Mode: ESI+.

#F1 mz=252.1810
strong (>30%): 97.0650 [C6H9O+]
medium (5-30%): 87.0443 [C4H7O2+] 98.0685 104.1072 136.0760 137.0458 139.0504 156.1024 [C8H14NO2+ (loss of C3H12O3)] 178.0863 202.1081
Ion C11H26NO5+, likely [M+NH4]+ of C11H22O5; structure open. Estimated probability 0.93. Elutes at 0.6 min.

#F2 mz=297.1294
strong (>30%): 87.0443 [C4H7O2+] 297.1304 [precursor]
medium (5-30%): 89.0599 [C4H9O2+] 103.0389 [C4H7O3+] 133.0862 [C6H13O3+] 136.0759 [C8H10NO+] 175.0969 [C8H15O4+] 178.0861 280.1171
weak (<5%): 174.0761 [C7H12NO4+]
Best formula C10H20N2O8 as [M+H]+; not identified further. Elutes at 1.5 min.

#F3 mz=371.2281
strong (>30%): 89.0599 [C4H9O2+] 133.0861 [C6H13O3+]
medium (5-30%): 177.1124 [C8H17O4+]
weak (<5%): 73.0651 87.0443 [C4H7O2+] 90.0631 99.0442 [C5H7O2+] 107.0707 134.0894 371.2328
The ion is C16H35O9+. Estimated probability 0.99. Elutes at 1.8 min.

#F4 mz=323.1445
strong (>30%): 323.1466 [precursor]
medium (5-30%): 84.0811 [C5H10N+] 121.1014 [C9H13+] 149.0965 [C10H13O+] 167.1071 [C10H15O2+] 185.1174 [C10H17O3+] 197.1173 [C11H17O3+] 305.1647
weak (<5%): 139.1120 [C9H15O+] 305.1346 [C12H21N2O7+ (loss of H2O)]
Formula C12H22N2O8 ([M+H]+), rings plus double bonds: 3. No structure assigned. Elutes at 1.9 min.

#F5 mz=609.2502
strong (>30%): 126.0221 [C2H8NO3S+] 333.2213
medium (5-30%): 315.2104 334.2242 351.2322 458.2354 464.2469 [C25H38NO5S+] 476.2471 [C22H38NO10+] 494.2576 495.2619
Ion C26H45N2O10S2+, likely [M+NH4]+ of C26H41NO10S2; structure open. Estimated probability 0.93. Elutes at 2.0 min.

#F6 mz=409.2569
strong (>30%): 89.0599 409.2572 [precursor]
medium (5-30%): 69.0703 [C5H9+] 83.0857 [C6H11+] 97.1014 [C7H13+] 109.1015 [C8H13+] 111.1170 [C8H15+] 133.0861 195.1229 [C8H19O5+] 375.3108
Ion C21H38NaO6+, likely [M+Na]+ of C21H38O6; structure open. This ion alone may not settle the call. Estimated probability 0.91. Elutes at 3.6 min.

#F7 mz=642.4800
strong (>30%): 57.0705 [C4H9+] 71.0860 [C5H11+] 89.0599 [C4H9O2+] 133.0861 [C6H13O3+]
medium (5-30%): 83.0858 [C6H11+] 85.1014 [C6H13+] 87.0443 [C4H7O2+] 103.0392 177.1125 [C8H17O4+] 255.2322 [C16H31O2+]
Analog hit: Polidocanol | CCCCCCCCCCCCOCCOCCOCCOCCOCCOCCOCCOCCOCCO | [M+NH4]+ | delta +42.0106 | +C2H2O. So [M+NH4]+ of C32H64O11. The formula is firmer than the structure. Elutes at 4.8 min.

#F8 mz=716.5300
strong (>30%): 59.0497 [C3H7O+] 97.1014 [C7H13+] 101.0600 [C5H9O2+] 125.0962 [C8H13O+] 189.1126 [C9H17O4+] 227.1281 [C12H19O4+] 264.2689 [C18H34N+]
medium (5-30%): 57.0705 [C4H9+] 397.2240 511.4008 [C30H55O6+]
The ion is C39H74NO10+. Estimated probability 0.99. Elutes at 5.8 min.

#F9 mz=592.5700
strong (>30%): 262.2529 [C18H32N+] 264.2690 [C18H34N+] 310.3106 [C20H40NO+]
medium (5-30%): 81.0703 [C6H9+] 99.0443 [C5H7O2+] 199.1693 [C12H23O2+] 252.2692 [C17H34N+] 263.2557 265.2716 280.2633 [C18H34NO+]
Level 3: Cer 38:2;O2 | C38H73NO3 | [M+H]+. Elutes at 6.2 min.

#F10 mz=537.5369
strong (>30%): 262.2530 [C18H32N+] 282.2785 [C18H36NO+]
medium (5-30%): 263.2554 281.2950 [C18H37N2+] 283.2826 299.0605 299.3050 [C18H39N2O+]
weak (<5%): 81.0703 167.0561 300.3094
Ion C34H69N2O2+, likely [M+H]+ of C34H68N2O2; structure open. Estimated probability 0.97. Elutes at 6.4 min.
Possible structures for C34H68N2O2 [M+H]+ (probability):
45% N-[2-(hexadecanoylamino)ethyl]hexadecanamide, CCCCCCCCCCCCCCCC(=O)NCCNC(=O)CCCCCCCCCCCCCCC
4% 2-hexyl-N-[2-(2-hexyldecanoylamino)ethyl]decanamide, CCCCCCCCC(CCCCCC)C(=O)NCCNC(=O)C(CCCCCC)CCCCCCCC
51% something else

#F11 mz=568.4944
strong (>30%): 99.0442 [C5H7O2+] 101.0599 [C5H9O2+] 113.0601 [C6H9O2+] 133.1015 [C10H13+] 175.1116 [C12H15O+] 193.1225 [C12H17O2+] 211.1332 [C12H19O3+]
medium (5-30%): 85.0651 [C5H9O+] 147.1167 [C11H15+] 165.1274 [C11H17O+]
Level 4: C34H62O5 | [M+NH4]+. Elutes at 6.6 min.

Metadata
Organism or sample type: Homo sapiens
Instrument: Q Exactive
Study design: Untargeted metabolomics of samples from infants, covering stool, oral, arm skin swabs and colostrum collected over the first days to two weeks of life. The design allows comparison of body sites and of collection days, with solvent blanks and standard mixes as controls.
Time: day 5
Method: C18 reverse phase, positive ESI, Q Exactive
Extract: ethanol-water (9:1)
Material: feces
Tags: SEED, untargeted metabolomics, fecal
